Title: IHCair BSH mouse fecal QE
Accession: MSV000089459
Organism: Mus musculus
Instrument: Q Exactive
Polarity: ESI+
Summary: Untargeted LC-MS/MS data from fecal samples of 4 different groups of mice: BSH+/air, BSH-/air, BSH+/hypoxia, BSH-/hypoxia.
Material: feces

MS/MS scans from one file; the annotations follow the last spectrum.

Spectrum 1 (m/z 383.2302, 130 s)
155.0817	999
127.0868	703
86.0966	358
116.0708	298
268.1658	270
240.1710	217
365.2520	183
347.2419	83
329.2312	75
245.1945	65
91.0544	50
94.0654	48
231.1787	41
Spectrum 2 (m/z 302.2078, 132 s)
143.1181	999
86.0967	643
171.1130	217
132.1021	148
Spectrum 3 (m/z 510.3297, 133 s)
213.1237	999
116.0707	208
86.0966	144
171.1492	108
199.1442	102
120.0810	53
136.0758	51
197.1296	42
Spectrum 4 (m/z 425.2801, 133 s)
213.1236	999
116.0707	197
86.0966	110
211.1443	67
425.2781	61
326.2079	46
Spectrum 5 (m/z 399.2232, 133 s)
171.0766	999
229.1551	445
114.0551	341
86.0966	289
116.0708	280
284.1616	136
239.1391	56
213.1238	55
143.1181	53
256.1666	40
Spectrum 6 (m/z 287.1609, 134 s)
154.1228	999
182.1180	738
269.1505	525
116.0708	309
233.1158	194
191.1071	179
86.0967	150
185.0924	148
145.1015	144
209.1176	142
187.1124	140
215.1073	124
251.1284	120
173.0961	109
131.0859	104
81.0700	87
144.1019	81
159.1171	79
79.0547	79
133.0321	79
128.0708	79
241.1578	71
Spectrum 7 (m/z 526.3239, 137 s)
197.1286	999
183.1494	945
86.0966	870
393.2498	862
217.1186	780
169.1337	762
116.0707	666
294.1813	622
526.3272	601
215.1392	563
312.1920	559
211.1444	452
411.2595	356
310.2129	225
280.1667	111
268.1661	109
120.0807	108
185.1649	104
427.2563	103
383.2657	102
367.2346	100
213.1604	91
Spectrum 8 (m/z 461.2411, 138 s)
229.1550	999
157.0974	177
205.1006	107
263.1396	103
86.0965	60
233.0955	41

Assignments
1 (383.2302): Likely formula C18H30N4O5 ([M+H]+, ion C18H31N4O5+). Class: Polypeptides.
Ranked candidates for C18H30N4O5 [M+H]+: CCC(C)C(NC(=O)C1CCCN1C(=O)CN)C(=O)N1CCCC1C(=O)O, p=0.18 | CC(C)CC(NC(=O)C1CCCN1C(=O)CN)C(=O)N1CCCC1C(=O)O (in silico), p=0.08 | none of these, p=0.74
2 (302.2078): Likely formula C14H27N3O4 ([M+H]+, ion C14H28N3O4+).
Ranked candidates for C14H27N3O4 [M+H]+: Gly-Ile-Ile, CCC(C)C(NC(=O)C(NC(=O)CN)C(C)CC)C(=O)O, p=0.17 | Gly-Leu-Ile, CCC(C)C(NC(=O)C(CC(C)C)NC(=O)CN)C(=O)O, p=0.05 | Gly-Ile-Leu, CCC(C)C(NC(=O)CN)C(=O)NC(CC(C)C)C(=O)O, p=0.04 | none of these, p=0.74
3 (510.3297): Likely formula C25H43N5O6 ([M+H]+, ion C25H44N5O6+). Class: Polypeptides.
Ranked candidates for C25H43N5O6 [M+H]+: CC(C)C(N)C(=O)NC(C(=O)NC(C(=O)N1CCCC1C(=O)N1CCCC1C(=O)O)C(C)C)C(C)C, p=0.49 | CC(C)C(N)C(=O)NC(C(=O)N1CCCC1C(=O)NC(C(=O)N1CCCC1C(=O)O)C(C)C)C(C)C, p=0.03 | none of these, p=0.48
4 (425.2801): Level 4: C26H36N2O3 | [M+H]+.
5 (399.2232): Likely formula C18H30N4O6 ([M+H]+, ion C18H31N4O6+). Class: Polypeptides.
6 (287.1609): Formula only (level 4): C13H22N2O5, [M+H]+.
7 (526.3239): Likely formula C25H43N5O7 ([M+H]+, ion C25H44N5O7+). Class: Polypeptides.
8 (461.2411): Likely formula C20H36N4O6S ([M+H]+, ion C20H37N4O6S+). Class: Carboxylic acids and derivatives. Estimated probability 0.96.
Ranked candidates for C20H36N4O6S [M+H]+: CCC(C)C(NC(=O)C1CCCN1C(=O)C(CCSC)NC(=O)C(N)C(C)O)C(=O)O (in silico), p=0.13 | CSCCC(NC(=O)C(N)C(C)O)C(=O)N1CCCC1C(=O)NC(CC(C)C)C(=O)O (in silico), p=0.06 | none of these, p=0.81
